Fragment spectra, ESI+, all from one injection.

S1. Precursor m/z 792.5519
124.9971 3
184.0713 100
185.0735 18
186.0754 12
Composition C45H79NO8P+; not identified further. Class: Glycerophospholipids. Confidence 0.97. RT = 10.2 min

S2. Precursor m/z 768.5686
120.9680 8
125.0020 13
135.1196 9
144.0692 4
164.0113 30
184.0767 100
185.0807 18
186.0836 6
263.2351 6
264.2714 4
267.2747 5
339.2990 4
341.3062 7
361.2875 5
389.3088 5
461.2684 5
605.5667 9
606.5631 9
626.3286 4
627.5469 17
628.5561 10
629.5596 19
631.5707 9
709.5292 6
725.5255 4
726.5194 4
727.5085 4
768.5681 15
Unassigned. RT = 12.5 min

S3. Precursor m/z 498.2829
98.9835 8 H4O4P+
106.0486 2
109.1008 2
155.0097 17 C3H8O5P+
173.0203 11 C3H10O6P+
184.0731 27
239.2366 6 C16H31O+
257.2472 2
313.2736 100 C19H37O3+
314.2764 20
315.2774 3
326.2684 14 C19H36NO3+
327.2714 3
393.2375 5 C19H38O6P+
Composition C22H45NO9P+; not identified further. Class: Glycerophospholipids. Confidence 1.00. RT = 5.7 min

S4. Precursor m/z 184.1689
90.0618 2
96.0808 10 C6H10N+ loss of C5H12O
96.9555 3
97.9681 4
98.9622 3
101.9506 5
114.0364 2
114.0908 38 C6H12NO+ loss of C5H10
114.9446 3
115.0933 3
124.9636 3
126.0101 4
126.0547 4
127.9814 3
128.1073 3 C7H14NO+ loss of C4H8
138.0227 2
138.1255 3
142.0212 3
143.1035 4
147.0177 2
148.0148 3
154.1619 3
166.1597 7
168.9250 3
174.0424 2
175.0114 2
176.9495 3
184.1690 100 C11H22NO+ (precursor)
C11H22NO+; most likely C11H21NO as [M+H]+. No structure assigned. Confidence 0.91. RT = 3.8 min

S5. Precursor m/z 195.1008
91.0531 8 C7H7+
107.0500 29
115.0044 9
115.0535 8 C9H7+ loss of C2H8O3
117.0728 9
119.0946 10
121.0298 9
121.0987 12
128.0624 9
135.0443 100 C8H7O2+ loss of C3H8O
139.9185 8
142.9514 12
143.0869 10
145.0601 9
146.0722 10 C10H10O+•
149.0958 29 C10H13O+ loss of CH2O2
152.0615 17
153.0288 9
156.0881 8
160.0617 11
161.0112 8
161.0541 8
163.0150 12
168.0067 11
173.0762 10
175.1088 9
178.0885 9
190.1377 14
Composition C11H15O3+; not identified further. May be an in-source fragment. Confidence 0.98. RT = 5.1 min

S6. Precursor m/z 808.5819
124.9995 3
146.9815 31 C2H5NaO4P+
147.9823 2
184.0734 100
185.0764 5
465.2354 3
502.3266 3
506.3546 3
603.5325 17
604.5366 6
625.5153 26
626.5181 12
627.5269 4
749.5070 24 C41H75NaO8P+ loss of C3H9N
750.5082 9
751.5109 4
808.5810 30 C44H84NNaO8P+ (precursor)
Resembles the [M+Na]+ spectrum of PC 36:1 (m/z 810.5983); the precursor differs by -H2. Formula C44H84NO8P, [M+Na]+. The link is tentative. RT = 8.1 min

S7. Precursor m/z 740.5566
118.8505 4
124.9997 6 C2H6O4P+
135.1145 3
137.1355 4
146.9820 18
155.1791 5 C11H23+
184.0742 100
186.0770 4
243.1955 4
263.2368 6 C18H31O+
306.2799 7
308.2907 5
337.2760 5
339.2973 4
341.3062 4
361.2759 4
535.5049 4 C35H67O3+
537.5275 15 C38H67N+•
559.5022 5 C37H67O3+
599.5001 5 C39H67O4+
601.5196 12 C39H69O4+
603.5356 64 C39H71O4+
603.6533 4
604.5396 9
681.4877 9
682.4885 4
683.5021 35
684.4931 13 C38H71NO7P+ loss of C4H8
Composition C42H79NO7P+; not identified further. Confidence 0.99. RT = 10.9 min.
Structure candidates for C42H80NO8P [M+H-H2O]+, most likely first: 0.08 PE-NMe(18:2(9Z,12Z)/18:0), CCCCCC=CCC=CCCCCCCCC(=O)OCC(COP(=O)(O)OCCNC)OC(=O)CCCCCCCCCCCCCCCCC; 0.92 other

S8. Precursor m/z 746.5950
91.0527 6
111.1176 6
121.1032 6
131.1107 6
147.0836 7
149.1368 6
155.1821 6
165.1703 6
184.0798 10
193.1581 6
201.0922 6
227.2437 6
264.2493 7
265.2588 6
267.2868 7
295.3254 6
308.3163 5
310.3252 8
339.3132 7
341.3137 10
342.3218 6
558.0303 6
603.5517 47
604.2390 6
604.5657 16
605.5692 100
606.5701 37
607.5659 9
Not annotated. RT = 12.9 min

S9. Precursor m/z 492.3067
104.1065 41 C5H14NO+
119.0815 12
124.9912 11
147.1118 12
159.1124 10
173.0500 10
183.9882 10
184.0721 100
185.0823 13 C12H11NO+•
191.1449 11
213.9019 11
215.1188 11
220.0859 11
227.0524 11
231.0746 13
235.0803 11
235.1047 11
237.0287 10 C11H10O4P+
262.0563 11
278.9995 12
304.8000 11
310.9803 13
313.2063 19
327.1196 12
436.9222 12
437.1918 16
474.2880 14
492.3056 14 C24H47NO7P+ (precursor)
Fragments are those of a lysophosphatidylcholine. Mass fits LPC 16:2, C24H46NO7P, as [M+H]+. Double-bond position and branching are not determined. RT = 4.9 min

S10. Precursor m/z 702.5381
95.0864 4
97.0707 4
109.0975 6
121.1009 7 C9H13+
130.0762 4
135.1142 5
137.1387 4
151.1504 9
184.0712 31
226.2571 4
261.2616 5
265.2506 8 C18H33O+
266.2804 9
267.2852 5
279.2613 11
282.2814 5
308.2903 4
309.2947 6
313.2717 27 C19H37O3+
314.2736 7
339.2879 100 C21H39O3+
340.2900 20
341.2924 5
364.2575 9 C18H39NO4P+
365.2626 4
438.2967 4 C21H45NO6P+
562.5221 6
563.5292 9
[M+H]+ of PE O-34:2, C39H76NO7P. Confidence 0.92. RT = 9.9 min

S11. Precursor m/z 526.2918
91.0542 8 C7H7+
105.0692 11 C8H9+
117.0681 10
119.0854 7 C9H11+
121.1015 4 C9H13+
122.1071 6
129.0661 5
131.0844 14 C10H11+
133.1010 4 C10H13+
140.0691 5 C7H10NO2+
141.0672 6 C4H14O3P+
143.0864 4
145.1001 9 C11H13+
157.0992 4
159.1166 12 C12H15+
169.1044 4
171.1187 7
180.1359 5
184.0700 4
187.1436 7
199.1402 4
201.1640 5 C15H21+
229.1457 4
341.3094 5
354.2770 7
385.2739 100 C25H37O3+
386.2746 23
387.2580 10
Composition C27H45NO7P+; not identified further. Confidence 0.97. RT = 5.6 min

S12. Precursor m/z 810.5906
123.1155 3
146.9802 50 C2H5NaO4P+
184.0719 100
185.0754 4
207.9985 5
267.2645 2
467.2480 3
603.5285 3
605.5436 15
606.5464 5
625.5117 5
626.5131 2
627.5239 27
628.5290 8
629.5333 2
749.5011 4
751.5162 19 C41H77NaO8P+ loss of C3H9N
752.5178 8
753.5283 3
808.5761 4
810.5905 28 C44H86NNaO8P+ (precursor)
Composition C44H86NNaO8P+; not identified further. Class: Glycerophospholipids. Confidence 0.95. RT = 12.4 min

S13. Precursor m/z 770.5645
95.0834 3
108.0893 3
111.1129 3
121.0982 5
146.0547 4
151.1161 4
164.0069 4
184.0717 100
185.0760 9
195.0013 5
248.2386 3
289.2459 5
333.2895 4
339.2834 4
341.3038 3
342.3009 4
361.2841 4 C20H42O3P+
363.2816 5
478.3307 6
554.8935 4
599.5025 4
627.5266 9
628.5252 7 C40H70NO4+
629.5424 37
630.5489 16
631.5536 3
688.4034 3
767.5888 4
Composition C43H81NO8P+; not identified further. Class: Glycerophospholipids. Confidence 1.00. RT = 9.0 min

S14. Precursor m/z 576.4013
104.1053 29
107.0857 16 C8H11+
109.1000 10 C8H13+
121.0988 10
124.9972 11
128.0692 12 C6H10NO2+
129.0558 10 C9H7N+•
183.9533 10
184.0723 100
185.0748 12
221.0071 10
258.1115 9 C15H16NO3+
267.1524 14
279.1259 9
279.1924 10 C17H27O3+
285.9922 11
301.1418 22 C18H21O4+
319.1924 11
321.1508 10
321.2341 16
365.2395 10
383.4406 12
399.1799 10
439.3431 13 C29H45NO2+•
508.3608 10
558.3884 12 C30H57NO6P+ loss of H2O
574.3648 10
576.4064 40
[M+H]+ of LPC 22:2, C30H58NO7P (rule-based lipid annotation). Double-bond position and branching are not determined. RT = 7.3 min

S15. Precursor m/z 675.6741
97.0614 6
109.0981 12
111.1133 5
120.8452 4
121.1005 5 C9H13+
125.0932 6
125.1348 5
128.1076 10
135.1130 5 C5H15N2O2+
149.1333 6
153.1257 6 C10H17O+
163.1464 8 C12H19+
167.1447 5
184.0723 11
205.1901 5 C10H25N2O2+
207.2132 7
226.2207 6
237.2273 10
240.2314 8 C15H30NO+
254.2404 4
303.3039 18 C22H39+
313.2735 7
321.3134 18 C22H41O+
322.3177 8
338.3403 100 C22H44NO+
339.3464 19
339.3843 5
537.5117 5
Composition C44H87N2O2+; not identified further. Confidence 0.99. RT = 10.6 min

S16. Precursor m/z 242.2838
61.0876 9
84.0299 9
100.1101 37
106.0454 13
128.1429 21 C8H18N+
129.0114 10
130.1563 12
131.0377 10
132.0591 8
135.0777 9
141.1109 9
142.1210 12
142.1592 100 C9H20N+
143.1610 13
145.0722 11
147.0783 9
157.0907 12
166.8238 10
184.2046 31 C12H26N+ loss of C4H10
186.2207 65 C12H28N+ loss of C4H8
187.2248 29
200.1073 10
204.1321 9
214.1029 9
214.1484 9
225.1220 13
240.1517 10
242.2845 35 C16H36N+ (precursor)
Composition C16H36N+; not identified further. Class: Organonitrogen compounds. Confidence 1.00. RT = 16.2 min

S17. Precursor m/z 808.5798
123.1168 2
124.9994 4
146.9806 29 C2H5NaO4P+
148.9871 2
164.9948 2
175.1433 2
184.0728 100
185.0737 5
203.1788 3
207.9971 3
465.2384 2
502.3270 8
506.3547 3
507.3616 2
603.5356 11
604.5370 5
625.5131 22
626.5160 8
749.5047 15 C41H75NaO8P+ loss of C3H9N
750.5069 7
751.5214 2
808.5763 19 C44H84NNaO8P+ (precursor)
Level 4: C44H84NO8P | [M+Na]+. RT = 7.6 min

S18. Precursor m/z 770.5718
135.1145 6
149.1416 5
152.1523 4
164.0111 5
173.1260 5
177.0634 5
184.0727 100
185.0786 17
195.0006 4
201.1570 4
203.1794 7 C15H23+
269.2846 5
330.2805 5
332.3029 6
339.2818 4
341.2995 18
387.0338 5
397.1887 5 C24H30O3P+
419.8416 5
475.2742 5
495.3981 4
547.3691 4
627.5315 18 C41H71O4+
628.5304 8
629.5490 32 C41H73O4+
629.6372 8
630.5472 10
631.5590 7 C41H75O4+
Precursor ion composition C43H81NO8P+; no structure assigned. RT = 7.7 min

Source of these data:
Species: Homo sapiens
Acquired on: maXis
Method: organic extract, maXis
Material: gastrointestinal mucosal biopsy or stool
Title: Human dataset
Tags: Human, Gastrointestinal tract
